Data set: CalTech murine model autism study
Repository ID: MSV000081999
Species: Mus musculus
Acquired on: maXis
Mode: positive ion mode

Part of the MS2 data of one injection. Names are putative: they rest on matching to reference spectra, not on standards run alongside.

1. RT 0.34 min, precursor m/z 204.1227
**strong, > 20 %** 85.028 [C4H5O2+]; 204.122 [C9H18NO4+ (precursor)]
**medium, 5–20 %** 145.048 [C6H9O4+ loss of C3H9N]
**weak, ≤ 5 %** 86.030; 113.021; 144.103 [C7H14NO2+ loss of C2H4O2]; 146.049
Which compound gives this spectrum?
Ion formula C9H18NO4+; adduct and structure open.

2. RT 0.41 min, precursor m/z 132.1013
**strong, > 20 %** 86.096 [C5H12N+ loss of CH2O2]; 132.102 [C6H14NO2+ (precursor)]
**weak, ≤ 5 %** 90.054
Identity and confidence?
C6H14NO2+; most likely C6H13NO2 as [M+H]+. No structure assigned. Class: Carboxylic acids and derivatives.
Candidates for C6H13NO2 [M+H]+, with the chance of each: 2-(propylamino)propanoic acid, CCCNC(C)C(=O)O, p=0.08; Leucine, CC(C)CC(N)C(=O)O, p=0.08; not listed, p=0.84

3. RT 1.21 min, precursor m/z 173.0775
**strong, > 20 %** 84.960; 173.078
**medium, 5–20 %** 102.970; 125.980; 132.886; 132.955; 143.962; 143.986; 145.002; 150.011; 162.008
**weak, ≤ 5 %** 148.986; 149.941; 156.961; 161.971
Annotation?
No annotation.

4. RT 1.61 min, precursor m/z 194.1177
**strong, > 20 %** 135.045 [C8H7O2+ loss of C3H9N]; 194.117 [C11H16NO2+ (precursor)]
**medium, 5–20 %** 125.966; 132.160; 154.938; 160.036; 164.986; 191.952
**weak, ≤ 5 %** 81.069 [C6H9+]; 86.099; 133.087; 175.106
What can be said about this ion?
Ion formula C11H16NO2+; adduct and structure open.

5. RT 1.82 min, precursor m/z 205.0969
**strong, > 20 %** 146.060 [C9H8NO+ loss of C2H5NO]; 188.070 [C11H10NO2+ loss of NH3]; 205.097 [C11H13N2O2+ (precursor)]
**medium, 5–20 %** 118.065 [C8H8N+ loss of C3H5NO2]; 144.081 [C10H10N+ loss of CH3NO2]; 159.092; 189.074
**weak, ≤ 5 %** 132.080 [C9H10N+ loss of C2H3NO2]; 143.072; 147.063; 170.060 [C11H8NO+ loss of H2O + NH3]
Identity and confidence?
[M+H]+ of Tryptophan (C11H12N2O2); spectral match. NC(Cc1c[nH]c2ccccc12)C(=O)O Could also be O=C(O)CNCc1c[nH]c2ccccc12.

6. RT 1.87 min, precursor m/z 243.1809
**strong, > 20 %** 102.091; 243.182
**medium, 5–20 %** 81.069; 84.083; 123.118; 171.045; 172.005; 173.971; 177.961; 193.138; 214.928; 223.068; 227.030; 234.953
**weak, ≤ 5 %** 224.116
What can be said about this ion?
Not annotated.

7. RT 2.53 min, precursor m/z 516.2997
**strong, > 20 %** 480.274 [C26H42NO5S+ loss of 2 H2O]
**medium, 5–20 %** 126.024; 129.065; 135.117 [C10H15+]; 163.120; 169.104 [C10H17S+]; 186.955; 187.094; 209.129; 213.177; 224.942; 228.184; 255.173 [C18H23O+]; 262.113; 281.188 [C20H25O+]; 283.973; 296.005; 309.158; 312.761; 323.368; 326.254; 337.255; 347.992; 355.170; 355.254; 391.079; 417.019; 435.095; 462.285; 478.256; 481.276; 483.268; 497.278; 498.284 [C26H44NO6S+ loss of H2O]; 508.082; 513.784
Best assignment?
Ion formula C26H46NO7S+; adduct and structure open. Class: Steroids and steroid derivatives.

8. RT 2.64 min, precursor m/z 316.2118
**strong, > 20 %** 144.065 [C6H10NO3+]; 204.086 [C8H14NO5+]; 316.212 [C16H30NO5+ (precursor)]
**medium, 5–20 %** 158.080 [C7H12NO3+]
**weak, ≤ 5 %** 116.070 [C5H10NO2+]; 140.070; 145.069; 186.078; 205.092; 270.205 [C15H28NO3+ loss of CH2O2]
Annotation?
C16H30NO5+; most likely C16H29NO5 as [M+H]+. No structure assigned. Class: Carboxylic acids and derivatives.

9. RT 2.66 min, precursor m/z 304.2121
**strong, > 20 %** 132.065 [C5H10NO3+]; 146.081 [C6H12NO3+]; 192.087 [C7H14NO5+]; 304.212 [C15H30NO5+ (precursor)]
**medium, 5–20 %** 86.059 [C4H8NO+]; 156.067; 174.076 [C7H12NO4+]
**weak, ≤ 5 %** 87.063; 88.040 [C3H6NO2+]; 93.955; 102.056; 104.069 [C4H10NO2+]; 114.055 [C5H8NO2+]; 115.055; 128.069 [C6H10NO2+]; 131.992; 133.067; 147.086; 157.059; 161.062; 175.077; 192.041; 193.096; 194.068; 207.969; 212.881; 212.951; 233.999; 235.962; 243.087; 247.795; 252.111; 256.992; 258.206 [C14H28NO3+ loss of CH2O2]; 263.064; 279.996
Identity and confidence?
C15H30NO5+; most likely C15H29NO5 as [M+H]+. No structure assigned. Class: Carboxylic acids and derivatives.

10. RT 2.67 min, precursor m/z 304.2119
**strong, > 20 %** 192.086 [C7H14NO5+]; 304.211 [C15H30NO5+ (precursor)]
**medium, 5–20 %** 132.065 [C5H10NO3+]; 146.081 [C6H12NO3+]; 174.075 [C7H12NO4+]
**weak, ≤ 5 %** 86.059 [C4H8NO+]; 114.054 [C5H8NO2+]; 128.072; 147.082; 156.065 [C7H10NO3+]; 192.038; 193.090; 258.202; 259.212; 286.196
Identity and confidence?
C15H30NO5+; most likely C15H29NO5 as [M+H]+. No structure assigned. Class: Carboxylic acids and derivatives.

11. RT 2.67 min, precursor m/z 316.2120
**strong, > 20 %** 144.065 [C6H10NO3+]; 204.087 [C8H14NO5+]; 316.211 [C16H30NO5+ (precursor)]
**medium, 5–20 %** 116.069 [C5H10NO2+]; 145.068; 158.081 [C7H12NO3+]; 270.208
**weak, ≤ 5 %** 140.071; 159.083; 205.090
What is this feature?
C16H30NO5+; most likely C16H29NO5 as [M+H]+. No structure assigned. Class: Carboxylic acids and derivatives.

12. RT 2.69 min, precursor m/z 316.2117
**strong, > 20 %** 144.065 [C6H10NO3+]; 204.087 [C8H14NO5+]; 316.212 [C16H30NO5+ (precursor)]
**medium, 5–20 %** 116.070 [C5H10NO2+]; 158.080 [C7H12NO3+]
**weak, ≤ 5 %** 140.067; 145.068; 205.088; 206.088; 270.204 [C15H28NO3+ loss of CH2O2]
What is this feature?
C16H30NO5+; most likely C16H29NO5 as [M+H]+. No structure assigned. Class: Carboxylic acids and derivatives.
